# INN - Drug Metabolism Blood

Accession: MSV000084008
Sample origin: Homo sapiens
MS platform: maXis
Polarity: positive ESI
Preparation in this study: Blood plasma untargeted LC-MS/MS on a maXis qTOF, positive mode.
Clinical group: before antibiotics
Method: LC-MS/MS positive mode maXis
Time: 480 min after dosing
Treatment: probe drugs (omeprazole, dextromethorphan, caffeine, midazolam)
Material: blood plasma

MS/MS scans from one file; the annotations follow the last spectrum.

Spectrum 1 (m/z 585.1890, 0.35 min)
strong (>30%): 293.0992
medium (5-30%): 160.0602 [C6H10NO4+] 294.1013
weak (<5%): 132.0657
Spectrum 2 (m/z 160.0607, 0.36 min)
strong (>30%): 160.0611 [precursor] 132.0655 [C5H10NO3+ loss of CO]
medium (5-30%): 114.0554 [C5H8NO2+ loss of CH2O2] 88.0405 [C3H6NO2+ loss of C3H4O2] 102.0559 [C4H8NO2+ loss of C2H2O2]
Spectrum 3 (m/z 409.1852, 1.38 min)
strong (>30%): 205.0977 [C11H13N2O2+] 188.0715 [C11H10NO2+]
medium (5-30%): 189.0708 [C15H9+] 159.0901 [C10H11N2+] 268.9871 132.0783 203.0784 [C6H11N4O4+] 146.0583 227.0758 [C8H11N4O4+] 323.8768 311.0285 190.0746 243.0465 406.8261
Spectrum 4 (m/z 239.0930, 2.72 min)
strong (>30%): 239.0909 [precursor] 193.0866 [C11H13O3+ loss of CH2O2] 179.0703 [C10H11O3+ loss of C2H4O2]
medium (5-30%): 221.0798 [C12H13O4+ loss of H2O] 194.0917
weak (<5%): 121.1026 [C9H13+] 156.9881 222.0867 107.0836 193.1481 134.0664 180.0722 187.1238 192.8516
Spectrum 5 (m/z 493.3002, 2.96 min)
strong (>30%): 303.1967 [C17H24FN4+] 257.1935 493.2951 285.1863
medium (5-30%): 321.2031 239.1802 227.1460 243.1775 199.1466 222.1562 91.0634 317.1025 412.8846 147.1081
Spectrum 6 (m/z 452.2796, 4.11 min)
strong (>30%): 311.2592 [C19H35O3+]
medium (5-30%): 426.7165 312.2505 [C18H34NO3+] 142.0295 313.2074 392.2461 227.1300 [C12H19O4+] 182.1155 251.0682 [C9H16O6P+] 318.8818 427.7799 334.8752 391.2097 324.8038
Spectrum 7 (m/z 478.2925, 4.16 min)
strong (>30%): 337.2759 [C21H37O3+]
medium (5-30%): 338.2753 478.2914 [precursor]
weak (<5%): 475.7859 165.1292 350.9662 431.2511 476.2992
Spectrum 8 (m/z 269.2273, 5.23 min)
strong (>30%): 269.2265 [precursor] 95.0854 [C7H11+] 159.1168 [C12H15+]
medium (5-30%): 93.0698 [C7H9+] 109.1009 [C8H13+] 145.1018 [C11H13+] 121.1004 [C9H13+] 189.1640 [C14H21+ loss of C6H8] 133.1044 214.1737 213.1677 119.0846 [C9H11+] 187.1497 [C14H19+ loss of C6H10] 201.1575
Spectrum 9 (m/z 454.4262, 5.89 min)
strong (>30%): 436.4188 [C28H54NO2+ loss of H2O] 454.4267 [precursor] 184.1328 [C10H18NO2+] 166.1225 [C10H16NO+]
medium (5-30%): 437.4180 270.3231 408.4183 [C27H54NO+ loss of CH2O2] 413.2746 167.1258 419.3917 [C28H51O2+ loss of H2O + NH3] 284.8097 409.4264 268.3015 [C18H38N+] 419.3712
Spectrum 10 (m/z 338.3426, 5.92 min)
strong (>30%): 338.3435 [precursor]
medium (5-30%): 321.3176 [C22H41O+ loss of NH3] 303.3065 [C22H39+ loss of H2O + NH3] 97.1008 [C7H13+] 111.1164 [C8H15+] 83.0854 [C6H11+] 322.3167 114.0916 [C6H12NO+] 135.1169 [C10H15+] 81.0690 [C6H9+]
weak (<5%): 109.1011 [C8H13+] 95.0846 [C7H11+] 163.1493 [C12H19+] 121.1014 [C9H13+]
Spectrum 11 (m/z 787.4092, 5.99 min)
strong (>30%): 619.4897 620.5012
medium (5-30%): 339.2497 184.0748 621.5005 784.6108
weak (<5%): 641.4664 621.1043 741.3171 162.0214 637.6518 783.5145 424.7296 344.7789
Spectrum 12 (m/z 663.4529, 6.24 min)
strong (>30%): 663.4521 [precursor] 551.3304 [C34H48O4P+] 607.3959 [C38H56O4P+ loss of C4H8] 495.2615 [C30H40O4P+]
medium (5-30%): 496.2735 608.3912 439.2061 [C26H32O4P+] 552.3427 625.4205 282.8387 335.2192
weak (<5%): 415.1303 383.1428 [C22H24O4P+] 284.8171
Spectrum 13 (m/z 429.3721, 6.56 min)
strong (>30%): 429.3771 [precursor] 165.0900 [C10H13O2+] 205.1244 [C13H17O2+]
medium (5-30%): 359.2905 [C24H39O2+ loss of C5H10] 373.3009 176.1128 149.0953 [C10H13O+] 163.1134 [C11H15O+] 261.0154 166.0911 233.1565 [C15H21O2+] 178.0953 391.3734 137.0806

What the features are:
1 (585.1890): The ion is C20H33N4O16+. Class: Carboxylic acids and derivatives. (p = 0.98)
2 (160.0607): The ion is C6H10NO4+. May be an in-source fragment.
3 (409.1852): The ion is C22H25N4O4+. Class: Indoles and derivatives. (p = 0.99)
4 (239.0930): Likely formula C12H14O5 ([M+H]+, ion C12H15O5+). (p = 0.95).
Ranked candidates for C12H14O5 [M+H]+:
  3-carboxy-4-methyl-5-propylene-2-furanpropanoic acid, CC=Cc1oc(CCC(=O)O)c(C(=O)O)c1C: 0.21
  3,4-dimethyl-5-carboxyethyl-2-furanacrylic acid, Cc1c(C=CC(=O)O)oc(CCC(=O)O)c1C: 0.04
  something else: 0.75
5 (493.3002): Ion C26H42FN4O2S+; neutral C26H41FN4O2S, RDBE 8; structure open.
6 (452.2796): [M+H]+ of LPE 16:1, C21H42NO7P (rule-based lipid annotation).
7 (478.2925): Lipid: LPE 18:2 (C23H44NO7P, [M+H]+).
8 (269.2273): The ion is C20H29+.
9 (454.4262): Tentative composition C28H56NO3+.
10 (338.3426): Likely formula C22H43NO ([M+H]+, ion C22H44NO+). Class: Fatty Acyls.
11 (787.4092): No confident match or formula.
12 (663.4529): The ion is C42H64O4P+.
13 (429.3721): The ion is C29H49O2+. (p = 0.95)
